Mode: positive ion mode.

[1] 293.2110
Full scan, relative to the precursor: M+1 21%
293.209 100 precursor
275.198 1 C18H27O2+
173.131 1 C13H17+
165.126 1 C11H17O+
121.100 1 C9H13+
109.101 1 C8H13+
101.059 1 C5H9O2+
95.085 2 C7H11+
93.069 1 C7H9+
81.069 2 C6H9+
Ion formula C18H29O3+; adduct and structure open. Estimated probability 0.98. tR 135 s. CE 27.

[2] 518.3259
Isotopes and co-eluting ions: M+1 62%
518.320 5 precursor
500.310 3
473.194 3
184.072 100 C5H15NO4P+
104.106 14 C5H14NO+
86.096 2
Level 3: LPC 18:3 | C26H48NO7P | [M+H]+. tR 137 s. CE 27.

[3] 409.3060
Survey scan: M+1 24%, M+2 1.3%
263.235 9 C18H31O+
245.225 4 C18H29+
147.076 49 C5H11N2O3+
130.049 100 C5H8NO3+
129.065 51 C5H9N2O2+
123.116 3
109.101 4
102.054 4 C4H8NO2+
101.070 8 C4H9N2O+
95.085 5 C7H11+
84.044 13 C4H6NO+
83.060 8 C4H7N2+
81.070 4
C23H41N2O4+; most likely C23H40N2O4 as [M+H]+. No structure assigned. Estimated probability 0.92. tR 143 s. CE 27.

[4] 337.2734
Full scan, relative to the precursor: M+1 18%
337.271 100 precursor
263.235 5 C18H31O+
175.147 7 C13H19+
163.147 6 C12H19+
161.131 9 C12H17+
149.131 8 C11H17+
147.116 12 C11H15+
137.132 8 C10H17+
135.116 11 C10H15+
133.100 15 C10H13+
123.116 19 C9H15+
123.079 3 C8H11O+
121.100 19 C9H13+
119.085 12 C9H11+
111.116 5 C8H15+
111.080 4 C7H11O+
109.101 37 C8H13+
107.085 20 C8H11+
105.069 9 C8H9+
97.101 22 C7H13+
97.064 6 C6H9O+
95.085 70 C7H11+
93.069 23 C7H9+
91.054 8 C7H7+
83.085 25 C6H11+
81.069 62 C6H9+
79.054 3 C6H7+
77.038 4 C6H5+
Ion formula C21H37O3+; adduct and structure open. Estimated probability 1.00. tR 149 s. CE 27.

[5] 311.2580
293.209 32
279.230 70 C18H31O2+
261.219 38 C18H29O+
243.209 20 C18H27+
237.110 19
209.116 34
173.131 19
153.126 15 C10H17O+
149.131 23 C11H17+
147.116 34 C11H15+
145.100 12 C11H13+
139.111 25 C9H15O+
137.132 15 C10H17+
135.116 35 C10H15+
133.100 22 C10H13+
125.095 33 C8H13O+
123.116 23 C9H15+
121.101 38 C9H13+
113.096 15 C7H13O+
109.101 70 C8H13+
107.085 34 C8H11+
99.080 21 C6H11O+
97.101 39 C7H13+
95.085 100 C7H11+
93.069 24 C7H9+
85.101 21 C6H13+
83.085 18 C6H11+
81.069 66 C6H9+
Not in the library, but it fragments like FA 18:2;O offset by +14.0157 = +CH2. (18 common, 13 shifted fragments) So [M+H]+ of C19H34O3. The link is tentative. tR 138 s. CE 27.

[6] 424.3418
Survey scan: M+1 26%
424.339 100 precursor
263.235 2
245.224 2
175.147 1
157.048 1
147.116 1
144.101 4 C7H14NO2+
111.116 2
109.101 2
97.101 4 C7H13+
95.085 2
85.028 59 C4H5O2+
83.085 3 C6H11+
81.069 1
Ion formula C25H46NO4+; adduct and structure open. Class: Fatty Acyls. Estimated probability 1.00. tR 141 s. CE 27.

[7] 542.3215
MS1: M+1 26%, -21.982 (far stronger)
542.318 30 precursor
483.245 100 C23H41NaO7P+
359.253 14 C21H36NaO3+
337.271 45 C21H37O3+
146.981 98 C2H5NaO4P+
86.096 17 C5H12N+
Ion formula C26H50NNaO7P+; adduct and structure open. Class: Glycerophospholipids. Estimated probability 0.96. tR 140 s. CE 27.

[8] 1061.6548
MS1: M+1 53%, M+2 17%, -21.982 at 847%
542.318 88
483.245 100
359.253 5
337.272 9
198.088 2
146.981 26 C2H5NaO4P+
104.106 22 C5H14NO+
86.096 8 C5H12N+
Ion formula C52H100N2NaO14P2+; adduct and structure open. Estimated probability 0.91. tR 147 s. CE 27.

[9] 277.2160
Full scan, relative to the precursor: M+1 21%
277.214 79 precursor
185.131 10
179.142 31 C12H19O+
163.147 17 C12H19+
161.131 31 C12H17+
151.111 41 C10H15O+
149.131 32 C11H17+
147.116 39 C11H15+
135.116 64 C10H15+
133.100 51 C10H13+
131.085 17 C10H11+
125.095 16 C8H13O+
121.100 52 C9H13+
119.085 33 C9H11+
117.069 12 C9H9+
109.100 22 C8H13+
107.085 94 C8H11+
105.069 32 C8H9+
99.080 13 C6H11O+
95.085 48 C7H11+
95.048 27 C6H7O+
93.069 100 C7H9+
91.053 32 C7H7+
83.085 20 C6H11+
83.049 14 C5H7O+
81.069 55 C6H9+
81.033 13 C5H5O+
79.054 29 C6H7+
Ion formula C18H29O2+; adduct and structure open. Estimated probability 1.00. tR 148 s. CE 27.

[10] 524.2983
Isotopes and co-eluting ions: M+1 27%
339.287 100 C21H39O3+
265.251 3
187.080 5
186.076 13
185.076 9
184.072 13 C5H15NO4P+
135.116 2
95.085 2
[M+H]+ of LPS 18:1, C24H46NO9P. Estimated probability 0.96. tR 138 s. CE 27.

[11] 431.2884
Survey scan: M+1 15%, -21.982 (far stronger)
431.285 100 precursor
414.258 7 C23H37NNaO4+
386.264 1 C22H37NNaO3+
284.233 1 C18H31NNa+
169.057 9 C5H10N2NaO3+
169.025 1
152.031 5 C5H7NNaO3+
151.047 4 C5H8N2NaO2+
123.052 2 C4H8N2NaO+
C23H40N2NaO4+; most likely C23H40N2O4 as [M+Na]+. No structure assigned. Estimated probability 0.99. tR 145 s. CE 27.

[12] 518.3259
518.321 6 precursor
500.310 4 C26H47NO6P+
473.195 4
455.184 3
184.072 100 C5H15NO4P+
104.106 19 C5H14NO+
86.096 3
LPC 18:3, C26H48NO7P, [M+H]+; lysophosphatidylcholine by its class-specific fragments. tR 145 s. CE 27.

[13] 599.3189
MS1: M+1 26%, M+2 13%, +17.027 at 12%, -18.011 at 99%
339.287 100 C21H39O3+
265.251 5 C18H33O+
155.009 8 C3H8O5P+
95.085 2
C27H52O12P+; most likely C27H51O12P as [M+H]+. No structure assigned. Estimated probability 0.96. tR 153 s. CE 27.

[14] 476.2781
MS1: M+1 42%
335.255 100 C21H35O3+
304.262 3
135.116 2
121.100 2
109.101 3
95.085 5 C7H11+
81.069 5 C6H9+
Fragments are those of a lysophosphatidylethanolamine. Mass fits LPE 18:3, C23H42NO7P, as [M+H]+. tR 139 s. CE 27.

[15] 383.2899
254.246 7 C16H32NO+
237.219 8 C16H29O+
219.209 5 C16H27+
147.075 44 C5H11N2O3+
135.116 4 C10H15+
130.049 100 C5H8NO3+
129.065 47 C5H9N2O2+
123.116 2 C9H15+
121.100 4 C9H13+
102.054 3 C4H8NO2+
101.070 7 C4H9N2O+
95.085 2 C7H11+
84.044 12 C4H6NO+
83.085 3 C6H11+
83.060 10 C4H7N2+
81.069 4 C6H9+
Lipid FA 16:1 amide of glutamine (C21H38N2O4, [M+H]+), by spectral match. tR 139 s. CE 27.

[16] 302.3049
302.303 100 precursor
284.293 5 C18H38NO+
258.278 1 C16H36NO+
247.834 1
240.230 3 C15H30NO+
169.954 1
148.861 1
148.851 2
148.839 1
148.829 1
148.818 1
106.085 3 C4H12NO2+
102.091 1 C5H12NO+
97.857 1
88.075 2 C4H10NO+
83.012 1
Ion formula C18H40NO2+; adduct and structure open. Estimated probability 0.99. tR 140 s. CE 27.
Chance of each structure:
stearic acid, CCCCCCCCCCCCCCCCCC(=O)O as [M+NH4]+ 0.14
2,2'-(Tetradecylimino)diethanol, CCCCCCCCCCCCCCN(CCO)CCO as [M+H]+ 0.07
none of these 0.79

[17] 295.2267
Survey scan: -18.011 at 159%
277.214 98 C18H29O2+
259.204 18 C18H27O+
249.219 17 C17H29O+
179.142 71 C12H19O+
163.147 16 C12H19+
161.131 48 C12H17+
151.111 100 C10H15O+
149.132 33 C11H17+
147.116 44 C11H15+
135.116 39 C10H15+
133.100 49 C10H13+
131.084 15 C10H11+
125.095 25 C8H13O+
121.100 41 C9H13+
119.085 34 C9H11+
109.101 30 C8H13+
107.085 48 C8H11+
105.069 36 C8H9+
99.080 20 C6H11O+
97.100 18 C7H13+
95.085 47 C7H11+
95.049 41 C6H7O+
93.069 75 C7H9+
91.054 22 C7H7+
83.085 26 C6H11+
81.069 51 C6H9+
81.033 17 C5H5O+
79.054 27 C6H7+
Ion formula C18H31O3+; adduct and structure open. Estimated probability 1.00. tR 148 s. CE 27.

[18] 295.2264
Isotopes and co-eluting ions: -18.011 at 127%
277.214 89 C18H29O2+
259.203 15 C18H27O+
231.209 18 C17H27+
179.142 56 C12H19O+
171.116 14
165.126 18 C11H17O+
161.131 37 C12H17+
151.111 100 C10H15O+
149.132 27 C11H17+
147.116 33 C11H15+
135.116 41 C10H15+
133.100 43 C10H13+
125.095 22 C8H13O+
121.100 32 C9H13+
119.085 23 C9H11+
109.100 29 C8H13+
107.085 48 C8H11+
105.069 31 C8H9+
99.080 20 C6H11O+
97.101 14 C7H13+
95.085 43 C7H11+
95.049 41 C6H7O+
93.069 63 C7H9+
91.054 20 C7H7+
83.085 13 C6H11+
83.049 14 C5H7O+
81.069 46 C6H9+
81.033 15 C5H5O+
Ion formula C18H31O3+; adduct and structure open. Estimated probability 1.00. tR 138 s. CE 27.

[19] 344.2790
277.214 81 C18H29O2+
259.204 24 C18H27O+
193.121 28
173.116 25 C9H17O3+
165.126 26 C11H17O+
161.131 33 C12H17+
155.105 25 C9H15O2+
151.111 21 C10H15O+
149.131 30 C11H17+
149.095 37 C10H13O+
147.116 55 C11H15+
139.111 55 C9H15O+
135.116 43 C10H15+
133.100 38 C10H13+
131.085 26 C10H11+
125.095 39 C8H13O+
121.100 100 C9H13+
119.085 25 C9H11+
113.095 40 C7H13O+
109.101 43 C8H13+
107.085 47 C8H11+
99.080 38 C6H11O+
97.101 26 C7H13+
95.085 91 C7H11+
93.069 49 C7H9+
85.101 33 C6H13+
83.085 26 C6H11+
81.069 49 C6H9+
Ion formula C19H38NO4+; adduct and structure open. Estimated probability 1.00. tR 139 s. CE 27.

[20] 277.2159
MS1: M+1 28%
277.214 89 precursor
259.204 14 C18H27O+
179.142 37 C12H19O+
165.126 20 C11H17O+
163.147 16 C12H19+
161.131 33 C12H17+
151.111 44 C10H15O+
149.131 30 C11H17+
147.116 29 C11H15+
145.100 13 C11H13+
135.116 62 C10H15+
133.100 40 C10H13+
121.100 53 C9H13+
119.085 34 C9H11+
109.100 31 C8H13+
109.064 16 C7H9O+
107.085 76 C8H11+
105.069 41 C8H9+
99.080 20 C6H11O+
95.085 47 C7H11+
95.049 34 C6H7O+
93.069 100 C7H9+
91.054 26 C7H7+
83.085 13 C6H11+
83.048 15 C5H7O+
81.069 62 C6H9+
81.033 28 C5H5O+
79.054 31 C6H7+
Ion formula C18H29O2+; adduct and structure open. Estimated probability 1.00. tR 137 s. CE 27.

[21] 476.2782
335.255 100 C21H35O3+
304.261 3
135.116 2
121.100 2
109.100 3
95.085 6 C7H11+
81.069 3
Level 3: LPE 18:3 | C23H42NO7P | [M+H]+. tR 147 s. CE 27.

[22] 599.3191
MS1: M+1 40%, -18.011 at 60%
339.287 100 C21H39O3+
265.251 3
155.009 3
135.116 2
121.100 2
95.085 2
C27H52O12P+; most likely C27H51O12P as [M+H]+. No structure assigned. Estimated probability 0.96. tR 146 s. CE 27.

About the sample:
Source: Helicoverpa armigera
Mass spectrometer: Thermo Fusion Tribrid Orbitrap
Study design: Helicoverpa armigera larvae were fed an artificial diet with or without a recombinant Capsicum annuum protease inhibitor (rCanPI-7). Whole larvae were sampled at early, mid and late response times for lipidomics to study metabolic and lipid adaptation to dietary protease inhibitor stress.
This injection: treatment: artificial diet (control); method: positive mode; material: whole larvae; time: early response (0.5-6 h); medium: artificial diet
Study: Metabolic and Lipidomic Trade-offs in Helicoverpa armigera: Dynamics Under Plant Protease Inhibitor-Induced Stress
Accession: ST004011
